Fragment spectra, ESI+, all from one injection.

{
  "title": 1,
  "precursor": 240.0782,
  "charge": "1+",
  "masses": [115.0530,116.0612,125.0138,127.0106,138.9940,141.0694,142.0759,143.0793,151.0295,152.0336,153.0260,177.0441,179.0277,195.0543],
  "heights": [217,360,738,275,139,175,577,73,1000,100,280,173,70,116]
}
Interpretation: Ion formula C12H15ClNO2+; adduct and structure open. Likely class: Benzene and substituted derivatives. Confidence 0.99. It comes off at 38 s.
Peak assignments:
  115.0530 = C9H7+ loss of C3H8ClNO2
  116.0612 = C9H8+•
  125.0138 = C7H6Cl+ loss of C5H9NO2
  138.9940 = C7H4ClO+ loss of C5H11NO
  141.0694 = C11H9+ loss of CH6ClNO2
  142.0759 = C11H10+•
  151.0295 = C9H8Cl+ loss of C3H7NO2

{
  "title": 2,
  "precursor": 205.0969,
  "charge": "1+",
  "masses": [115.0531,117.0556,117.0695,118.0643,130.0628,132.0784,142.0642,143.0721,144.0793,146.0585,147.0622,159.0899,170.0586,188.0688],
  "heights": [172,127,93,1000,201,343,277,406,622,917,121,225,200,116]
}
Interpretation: Neutral formula C11H12N2O2 ([M+H]+); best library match Tryptophan, SMILES NC(Cc1c[nH]c2ccccc12)C(=O)O. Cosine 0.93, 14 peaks. It comes off at 55 s.
Peak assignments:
  115.0531 = C9H7+ loss of C2H6N2O2
  117.0556 = C8H7N+•
  117.0695 = C9H9+ loss of C2H4N2O2
  118.0643 = C8H8N+ from *c1c[nH]c2ccccc12
  142.0642 = C10H8N+ loss of CH5NO2
  143.0721 = C10H9N+•
  144.0793 = C10H10N+ loss of CH3NO2
  146.0585 = C9H8NO+ loss of C2H5NO
  159.0899 = C10H11N2+ tryptophan immonium
  170.0586 = C11H8NO+ loss of H2O + NH3
  188.0688 = C11H10NO2+ loss of NH3

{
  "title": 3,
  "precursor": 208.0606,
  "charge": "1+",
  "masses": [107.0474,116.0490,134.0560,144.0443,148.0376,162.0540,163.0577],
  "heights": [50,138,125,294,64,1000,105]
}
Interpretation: Likely formula C10H9NO4 ([M+H]+, ion C10H10NO4+). Likely class: Indoles and derivatives. Confidence 1.00. It comes off at 93 s.
Possible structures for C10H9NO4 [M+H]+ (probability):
  2-(7-hydroxy-2-oxo-1,3-dihydroindol-3-yl)acetic acid, O=C(O)CC1C(=O)Nc2c(O)cccc21 14%
  2-(6-hydroxy-2-oxo-1,3-dihydroindol-3-yl)acetic acid, O=C(O)CC1C(=O)Nc2cc(O)ccc21 5%
  2-(5-hydroxy-2-oxo-1,3-dihydroindol-3-yl)acetic acid, O=C(O)CC1C(=O)Nc2ccc(O)cc21 (in silico) 3%
  something else 78%
Peak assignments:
  116.0490 = C8H6N+ loss of C2H4O4
  144.0443 = C9H6NO+ loss of CH2O2 + H2O
  148.0376 = C8H6NO2+ loss of C2H4O2
  162.0540 = C9H8NO2+ loss of CH2O2

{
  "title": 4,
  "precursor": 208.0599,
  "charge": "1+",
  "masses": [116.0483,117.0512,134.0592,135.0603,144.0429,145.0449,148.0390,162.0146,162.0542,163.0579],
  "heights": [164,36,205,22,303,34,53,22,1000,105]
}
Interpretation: Likely formula C10H9NO4 ([M+H]+, ion C10H10NO4+). Confidence 1.00. It comes off at 95 s.
Possible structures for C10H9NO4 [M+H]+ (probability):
  2-(7-hydroxy-2-oxo-1,3-dihydroindol-3-yl)acetic acid, O=C(O)CC1C(=O)Nc2c(O)cccc21 14%
  2-(6-hydroxy-2-oxo-1,3-dihydroindol-3-yl)acetic acid, O=C(O)CC1C(=O)Nc2cc(O)ccc21 5%
  2-(5-hydroxy-2-oxo-1,3-dihydroindol-3-yl)acetic acid, O=C(O)CC1C(=O)Nc2ccc(O)cc21 (in silico) 3%
  something else 78%
Peak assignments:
  116.0483 = C8H6N+ loss of C2H4O4
  134.0592 = C8H8NO+ loss of C2H2O3
  144.0429 = C9H6NO+ loss of CH2O2 + H2O
  148.0390 = C8H6NO2+ loss of C2H4O2
  162.0542 = C9H8NO2+ loss of CH2O2

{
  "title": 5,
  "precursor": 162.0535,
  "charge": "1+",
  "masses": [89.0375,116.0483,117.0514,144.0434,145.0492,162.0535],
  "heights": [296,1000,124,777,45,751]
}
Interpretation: Likely formula C9H7NO2 ([M+H]+, ion C9H8NO2+). Confidence 1.00. It comes off at 154 s.
Peak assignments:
  89.0375 = C7H5+ loss of C2H3NO2
  116.0483 = C8H6N+ loss of CH2O2
  144.0434 = C9H6NO+ loss of H2O
  162.0535 = C9H8NO2+ (precursor)

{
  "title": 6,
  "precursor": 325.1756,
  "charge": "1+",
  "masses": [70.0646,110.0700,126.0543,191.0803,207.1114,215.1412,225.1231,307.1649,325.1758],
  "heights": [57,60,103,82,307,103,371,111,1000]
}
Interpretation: Level 4: C16H24N2O5 | [M+H]+. It comes off at 166 s.
Peak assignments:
  70.0646 = C4H8N+
  126.0543 = C6H8NO2+ loss of C10H17NO3
  191.0803 = C10H11N2O2+ loss of C6H14O3
  207.1114 = C11H15N2O2+ loss of C5H10O3
  215.1412 = C15H19O+ loss of CH6N2O4
  225.1231 = C11H17N2O3+ loss of C5H8O2
  307.1649 = C16H23N2O4+ loss of H2O
  325.1758 = C16H25N2O5+ (precursor)

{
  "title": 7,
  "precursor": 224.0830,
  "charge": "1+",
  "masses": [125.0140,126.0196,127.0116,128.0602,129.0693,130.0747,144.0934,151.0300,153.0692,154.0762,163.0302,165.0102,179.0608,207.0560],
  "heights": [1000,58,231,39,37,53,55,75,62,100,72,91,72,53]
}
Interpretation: Ion formula C12H15ClNO+; adduct and structure open. Confidence 1.00. It comes off at 167 s.
Peak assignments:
  125.0140 = C7H6Cl+ loss of C5H9NO
  151.0300 = C9H8Cl+ loss of C3H7NO
  154.0762 = C12H10+•
  163.0302 = C10H8Cl+ loss of C2H7NO
  179.0608 = C11H12Cl+ loss of CH3NO
  207.0560 = C12H12ClO+ loss of NH3

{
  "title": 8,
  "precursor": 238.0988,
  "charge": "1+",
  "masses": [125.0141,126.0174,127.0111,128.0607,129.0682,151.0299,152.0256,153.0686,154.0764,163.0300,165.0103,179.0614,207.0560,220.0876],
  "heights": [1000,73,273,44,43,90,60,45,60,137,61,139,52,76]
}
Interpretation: Ion formula C13H17ClNO+; adduct and structure open. Confidence 1.00. It comes off at 170 s.
Peak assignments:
  125.0141 = C7H6Cl+ loss of C6H11NO
  129.0682 = C10H9+ loss of C3H8ClNO
  151.0299 = C9H8Cl+ loss of C4H9NO
  152.0256 = C8H7ClN+ loss of C5H10O
  163.0300 = C10H8Cl+ loss of C3H9NO
  179.0614 = C11H12Cl+ loss of C2H5NO
  207.0560 = C12H12ClO+ loss of CH5N
  220.0876 = C13H15ClN+ loss of H2O

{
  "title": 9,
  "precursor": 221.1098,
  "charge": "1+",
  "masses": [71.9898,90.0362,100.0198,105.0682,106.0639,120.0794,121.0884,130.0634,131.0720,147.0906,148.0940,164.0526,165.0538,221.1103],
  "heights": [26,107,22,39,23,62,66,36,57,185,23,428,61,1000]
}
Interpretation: [M+H]+ of C12H16N2S: Xylazine, Cc1cccc(C)c1NC1=NCCCS1. Confidence 1.00. It comes off at 185 s.
Possible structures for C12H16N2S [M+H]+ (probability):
  Xylazine, Cc1cccc(C)c1NC1=NCCCS1 100%
  something else 0%
Peak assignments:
  71.9898 = C2H2NS+ loss of C10H15N
  90.0362 = C3H8NS+ loss of C9H9N
  105.0682 = C8H9+ from *c1c(C)cccc1C
  106.0639 = C7H8N+ loss of C5H9NS
  120.0794 = C8H10N+ from *Nc1c(C)cccc1C
  121.0884 = C8H11N+•
  130.0634 = C9H8N+ loss of C3H9NS
  131.0720 = C9H9N+•
  147.0906 = C9H11N2+ loss of C3H6S
  164.0526 = C9H10NS+ loss of C3H7N
  221.1103 = C12H17N2S+ (precursor)

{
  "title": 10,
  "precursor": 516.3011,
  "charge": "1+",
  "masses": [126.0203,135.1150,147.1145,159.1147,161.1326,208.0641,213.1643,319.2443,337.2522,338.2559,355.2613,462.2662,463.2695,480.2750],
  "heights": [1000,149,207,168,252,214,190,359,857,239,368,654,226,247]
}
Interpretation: Likely formula C26H45NO7S ([M+H]+, ion C26H46NO7S+). Likely class: Steroids and steroid derivatives. Confidence 0.99. It comes off at 238 s.
Possible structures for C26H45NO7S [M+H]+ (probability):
  taurohyocholic acid, CC(CCC(=O)NCCS(=O)(=O)O)C1CCC2C3C(O)C(O)C4CC(O)CCC4(C)C3CCC12C 30%
  CC(CCC(=O)NCCS(=O)(=O)O)C1CCC2C3(O)CCC4CC(O)CCC4(C)C3CC(O)C12C 5%
  CC(CCC(=O)NCCS(=O)(=O)O)C1CCC2C3CC(O)C4CC(O)CCC4(C)C3CC(O)C12C 3%
  something else 62%
Peak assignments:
  126.0203 = C2H8NO3S+
  135.1150 = C10H15+
  355.2613 = C24H35O2+ loss of C2H11NO5S
  462.2662 = C26H40NO4S+ loss of 3 H2O
  480.2750 = C26H42NO5S+ loss of 2 H2O

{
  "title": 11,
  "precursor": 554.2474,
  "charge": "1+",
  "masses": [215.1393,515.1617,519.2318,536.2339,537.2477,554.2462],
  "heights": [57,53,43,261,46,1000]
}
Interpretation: Ion C28H34F2N7OS+; neutral C28H33F2N7OS, RDBE 15; structure open. It comes off at 243 s.
Peak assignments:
  215.1393 = C8H16FN6+
  519.2318 = C28H32FN6OS+ loss of H2FN
  536.2339 = C28H32F2N7S+ loss of H2O
  537.2477 = C28H33F2N7S+•
  554.2462 = C28H34F2N7OS+ (precursor)

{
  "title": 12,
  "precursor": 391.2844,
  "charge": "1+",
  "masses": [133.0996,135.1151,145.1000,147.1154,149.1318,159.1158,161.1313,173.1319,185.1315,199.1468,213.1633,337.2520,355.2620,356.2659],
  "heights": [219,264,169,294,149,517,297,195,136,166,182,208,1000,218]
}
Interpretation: Likely formula C24H38O4 ([M+H]+, ion C24H39O4+). Likely class: Steroids and steroid derivatives. Confidence 0.81. It comes off at 286 s.
Possible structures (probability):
  CC(CCC(=O)O)C1CCC2C3CC(=O)C4CC(O)CCC4(C)C3CCC12C as [M+H]+ 16%
  3beta,7beta-Dihydroxychol-5-en-24-oic Acid, CC(CCC(=O)O)C1CCC2C3C(O)C=C4CC(O)CCC4(C)C3CCC12C as [M+H]+ 6%
  Muricholic acid, CC(CCC(=O)O)C1CCC2C3C(O)C(O)C4CC(O)CCC4(C)C3CCC12C as [M+H-H2O]+ 4%
  12alpha-hydroxy-3-oxo-5beta-cholan-24-oate, CC(CCC(=O)O)C1CCC2C3CCC4CC(=O)CCC4(C)C3CC(O)C12C as [M+H]+ 4%
  something else 70%
Peak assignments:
  133.0996 = C10H13+
  135.1151 = C10H15+
  145.1000 = C11H13+
  147.1154 = C11H15+
  149.1318 = C11H17+
  159.1158 = C12H15+
  161.1313 = C12H17+
  173.1319 = C13H17+
  185.1315 = C14H17+
  199.1468 = C15H19+ loss of C9H20O4
  213.1633 = C16H21+ loss of C8H18O4
  337.2520 = C24H33O+ loss of 3 H2O
  355.2620 = C24H35O2+ loss of 2 H2O

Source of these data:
Source: Mus musculus
Mass spectrometer: maXis
Study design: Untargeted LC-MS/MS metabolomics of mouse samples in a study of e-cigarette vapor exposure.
Extract: methanol
Method: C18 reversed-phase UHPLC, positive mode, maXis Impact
Title: SEED - - E-cig
Tags: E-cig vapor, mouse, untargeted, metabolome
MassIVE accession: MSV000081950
